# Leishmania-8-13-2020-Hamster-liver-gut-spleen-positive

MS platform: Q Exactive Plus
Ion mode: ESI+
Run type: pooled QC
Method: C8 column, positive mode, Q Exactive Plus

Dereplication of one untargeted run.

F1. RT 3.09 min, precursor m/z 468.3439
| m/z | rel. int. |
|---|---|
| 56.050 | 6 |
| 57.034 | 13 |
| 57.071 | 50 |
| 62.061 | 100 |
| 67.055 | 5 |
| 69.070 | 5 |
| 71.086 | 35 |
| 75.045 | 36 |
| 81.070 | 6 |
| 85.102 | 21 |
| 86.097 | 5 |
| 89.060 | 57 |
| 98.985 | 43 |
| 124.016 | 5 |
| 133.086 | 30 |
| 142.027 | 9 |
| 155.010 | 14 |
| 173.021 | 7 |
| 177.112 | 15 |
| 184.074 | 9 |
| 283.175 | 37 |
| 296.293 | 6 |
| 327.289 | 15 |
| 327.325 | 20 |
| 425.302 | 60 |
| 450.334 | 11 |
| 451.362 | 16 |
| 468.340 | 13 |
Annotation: Ion formula C23H51NO6P+; adduct and structure open. Likely class: Glycerophospholipids. Estimated probability 0.99.
Assigned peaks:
- 56.050 = C3H6N+
- 57.034 = C3H5O+
- 57.071 = C4H9+
- 62.061 = C2H8NO+
- 67.055 = C5H7+
- 69.070 = C5H9+
- 71.086 = C5H11+
- 75.045 = C3H7O2+
- 81.070 = C6H9+
- 85.102 = C6H13+
- 86.097 = C5H12N+
- 98.985 = H4O4P+
- 124.016 = C2H7NO3P+
- 142.027 = C2H9NO4P+
- 155.010 = C3H8O5P+
- 173.021 = C3H10O6P+
- 184.074 = C5H15NO4P+
- 327.289 = C20H39O3+ loss of C3H12NO3P
- 327.325 = C21H43O2+ loss of C2H8NO4P
- 425.302 = C21H46O6P+ loss of C2H5N
- 450.334 = C23H49NO5P+ loss of H2O

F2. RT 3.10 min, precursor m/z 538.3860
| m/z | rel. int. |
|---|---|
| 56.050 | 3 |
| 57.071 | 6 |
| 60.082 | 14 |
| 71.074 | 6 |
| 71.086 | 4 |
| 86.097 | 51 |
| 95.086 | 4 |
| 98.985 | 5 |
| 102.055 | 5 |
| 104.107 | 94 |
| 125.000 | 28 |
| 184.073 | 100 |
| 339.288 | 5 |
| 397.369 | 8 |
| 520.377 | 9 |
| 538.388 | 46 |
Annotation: Ion formula C27H57NO7P+; adduct and structure open. Likely class: Glycerophospholipids. Estimated probability 1.00.
Assigned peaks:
- 57.071 = C4H9+
- 60.082 = C3H10N+
- 71.086 = C5H11+
- 86.097 = C5H12N+
- 98.985 = H4O4P+
- 102.055 = C4H8NO2+
- 104.107 = C5H14NO+
- 125.000 = C2H6O4P+
- 184.073 = C5H15NO4P+
- 397.369 = C25H49O3+ loss of C2H8NO4P
- 520.377 = C27H55NO6P+ loss of H2O
- 538.388 = C27H57NO7P+ precursor

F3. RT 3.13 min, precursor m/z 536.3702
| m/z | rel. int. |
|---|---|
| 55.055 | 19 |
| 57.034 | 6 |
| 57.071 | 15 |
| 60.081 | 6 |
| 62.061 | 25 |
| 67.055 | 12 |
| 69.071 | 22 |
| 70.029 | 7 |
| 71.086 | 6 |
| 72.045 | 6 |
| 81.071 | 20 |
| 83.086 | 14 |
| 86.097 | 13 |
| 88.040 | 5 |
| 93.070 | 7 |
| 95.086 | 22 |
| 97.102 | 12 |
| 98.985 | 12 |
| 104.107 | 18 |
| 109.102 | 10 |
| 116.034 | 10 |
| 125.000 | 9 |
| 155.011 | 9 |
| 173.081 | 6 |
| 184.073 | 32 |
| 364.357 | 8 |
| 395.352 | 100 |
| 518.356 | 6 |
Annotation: Ion formula C27H55NO7P+; adduct and structure open. Estimated probability 1.00.
Assigned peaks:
- 55.055 = C4H7+
- 57.034 = C3H5O+
- 57.071 = C4H9+
- 60.081 = C3H10N+
- 62.061 = C2H8NO+
- 67.055 = C5H7+
- 69.071 = C5H9+
- 70.029 = C3H4NO+
- 71.086 = C5H11+
- 72.045 = C3H6NO+
- 81.071 = C6H9+
- 83.086 = C6H11+
- 86.097 = C5H12N+
- 88.040 = C3H6NO2+
- 93.070 = C7H9+
- 95.086 = C7H11+
- 97.102 = C7H13+
- 98.985 = H4O4P+
- 104.107 = C5H14NO+
- 109.102 = C8H13+
- 116.034 = C4H6NO3+
- 125.000 = C2H6O4P+
- 155.011 = C3H8O5P+
- 173.081 = C8H13O4+
- 184.073 = C5H15NO4P+
- 364.357 = C24H46NO+ loss of C3H9O6P
- 395.352 = C25H47O3+ loss of C2H8NO4P

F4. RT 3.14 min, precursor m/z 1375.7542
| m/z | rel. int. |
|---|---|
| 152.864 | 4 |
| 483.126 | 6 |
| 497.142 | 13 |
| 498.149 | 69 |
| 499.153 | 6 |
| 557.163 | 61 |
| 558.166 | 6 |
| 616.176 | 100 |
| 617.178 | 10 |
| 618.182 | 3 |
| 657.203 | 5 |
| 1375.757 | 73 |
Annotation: Unassigned.

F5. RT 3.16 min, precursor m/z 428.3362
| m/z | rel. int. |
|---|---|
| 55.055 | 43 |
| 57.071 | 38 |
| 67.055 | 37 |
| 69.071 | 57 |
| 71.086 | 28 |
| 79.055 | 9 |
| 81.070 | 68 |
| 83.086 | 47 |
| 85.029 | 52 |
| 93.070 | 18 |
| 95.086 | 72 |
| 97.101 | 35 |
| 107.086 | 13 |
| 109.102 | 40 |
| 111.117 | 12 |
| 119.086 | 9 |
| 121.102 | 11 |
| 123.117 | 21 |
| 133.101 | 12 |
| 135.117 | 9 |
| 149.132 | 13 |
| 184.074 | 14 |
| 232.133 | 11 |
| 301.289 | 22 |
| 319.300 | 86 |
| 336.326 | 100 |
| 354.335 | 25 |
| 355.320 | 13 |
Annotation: Ion formula C24H46NO5+; adduct and structure open. May be an in-source fragment. Estimated probability 0.96.
Assigned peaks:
- 55.055 = C4H7+
- 57.071 = C4H9+
- 67.055 = C5H7+
- 69.071 = C5H9+
- 71.086 = C5H11+
- 79.055 = C6H7+
- 81.070 = C6H9+
- 83.086 = C6H11+
- 85.029 = C4H5O2+
- 93.070 = C7H9+
- 95.086 = C7H11+
- 97.101 = C7H13+
- 107.086 = C8H11+
- 109.102 = C8H13+
- 111.117 = C8H15+
- 119.086 = C9H11+
- 121.102 = C9H13+
- 123.117 = C9H15+
- 133.101 = C10H13+
- 135.117 = C10H15+
- 149.132 = C11H17+
- 184.074 = C9H12O4+•
- 301.289 = C22H37+ loss of C2H9NO5
- 319.300 = C22H39O+ loss of C2H7NO4
- 336.326 = C22H42NO+ loss of C2H4O4
- 355.320 = C22H43O3+ loss of C2H3NO2
